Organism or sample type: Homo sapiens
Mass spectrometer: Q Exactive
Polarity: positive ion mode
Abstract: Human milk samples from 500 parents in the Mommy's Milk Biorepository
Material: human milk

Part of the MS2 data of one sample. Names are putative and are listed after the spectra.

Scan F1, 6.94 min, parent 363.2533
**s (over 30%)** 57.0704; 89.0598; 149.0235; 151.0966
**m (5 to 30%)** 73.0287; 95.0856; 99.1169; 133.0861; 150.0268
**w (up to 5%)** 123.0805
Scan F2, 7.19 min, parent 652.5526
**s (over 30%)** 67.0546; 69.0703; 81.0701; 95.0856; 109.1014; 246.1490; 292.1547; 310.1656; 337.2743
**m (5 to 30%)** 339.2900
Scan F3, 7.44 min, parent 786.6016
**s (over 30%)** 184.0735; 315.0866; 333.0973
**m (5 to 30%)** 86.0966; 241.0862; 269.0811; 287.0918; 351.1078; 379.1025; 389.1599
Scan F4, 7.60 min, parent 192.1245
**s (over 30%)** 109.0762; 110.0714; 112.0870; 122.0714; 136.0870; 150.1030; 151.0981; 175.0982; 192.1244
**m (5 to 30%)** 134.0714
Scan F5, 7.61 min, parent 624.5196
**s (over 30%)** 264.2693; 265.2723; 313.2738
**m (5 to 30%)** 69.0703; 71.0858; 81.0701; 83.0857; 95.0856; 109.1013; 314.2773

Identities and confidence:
F1 (363.2533): C22H35O4+; most likely C22H34O4 as [M+H]+. No structure assigned.
Ranked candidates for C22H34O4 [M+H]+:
  Diisoheptyl phthalate, CC(C)CCCCOC(=O)c1ccccc1C(=O)OCCCCC(C)C, p=25%
  Diheptyl phthalate, CCCCCCCOC(=O)c1ccccc1C(=O)OCCCCCCC, p=10%
  bis(2-ethylpentyl) benzene-1,2-dicarboxylate, CCCC(CC)COC(=O)c1ccccc1C(=O)OCC(CC)CCC, p=3%
  bis(2,4-dimethylpentan-3-yl) benzene-1,2-dicarboxylate, CC(C)C(OC(=O)c1ccccc1C(=O)OC(C(C)C)C(C)C)C(C)C, p=3%
  bis(3-ethylpentan-3-yl) benzene-1,2-dicarboxylate, CCC(CC)(CC)OC(=O)c1ccccc1C(=O)OC(CC)(CC)CC, p=3%
  none of these, p=56%
Assigned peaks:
  57.0704: C4H9+
  73.0287: C3H5O2+
  95.0856: C7H11+
  99.1169: C7H15+
  123.0805: C8H11O+
  149.0235: C8H5O3+
  151.0966: C6H15O4+
F2 (652.5526): Ion formula C39H74NO6+; adduct and structure open. Likely class: Glycerolipids.
Assigned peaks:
  67.0546: C5H7+
  69.0703: C5H9+
  81.0701: C6H9+
  95.0856: C7H11+
  109.1014: C8H13+
  246.1490: C15H20NO2+
  292.1547: C16H22NO4+
  310.1656: C16H24NO5+
  337.2743: C21H37O3+
  339.2900: C21H39O3+
F3 (786.6016): [M+H]+ of PC 36:2, C44H84NO8P (rule-based lipid annotation).
Assigned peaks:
  86.0966: C5H12N+
  184.0735: C5H15NO4P+
  241.0862: C15H13O3+
  269.0811: C16H13O4+
  287.0918: C16H15O5+
F4 (192.1245): Ion formula C9H14N5+; adduct and structure open.
Assigned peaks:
  109.0762: C6H9N2+ loss of C3H5N3
  110.0714: C5H8N3+ loss of C4H6N2
  112.0870: C5H10N3+ loss of C4H4N2
  122.0714: C6H8N3+ loss of C3H6N2
  134.0714: C7H8N3+ loss of C2H6N2
  136.0870: C7H10N3+ loss of C2H4N2
  150.1030: C8H12N3+ loss of CH2N2
  151.0981: C7H11N4+ loss of C2H3N
  175.0982: C9H11N4+ loss of NH3
  192.1244: precursor
F5 (624.5196): Ion formula C37H70NO6+; adduct and structure open. Likely class: Glycerolipids.
Assigned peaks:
  69.0703: C5H9+
  71.0858: C5H11+
  81.0701: C6H9+
  83.0857: C6H11+
  95.0856: C7H11+
  109.1013: C8H13+
  264.2693: C18H34N+
  313.2738: C19H37O3+
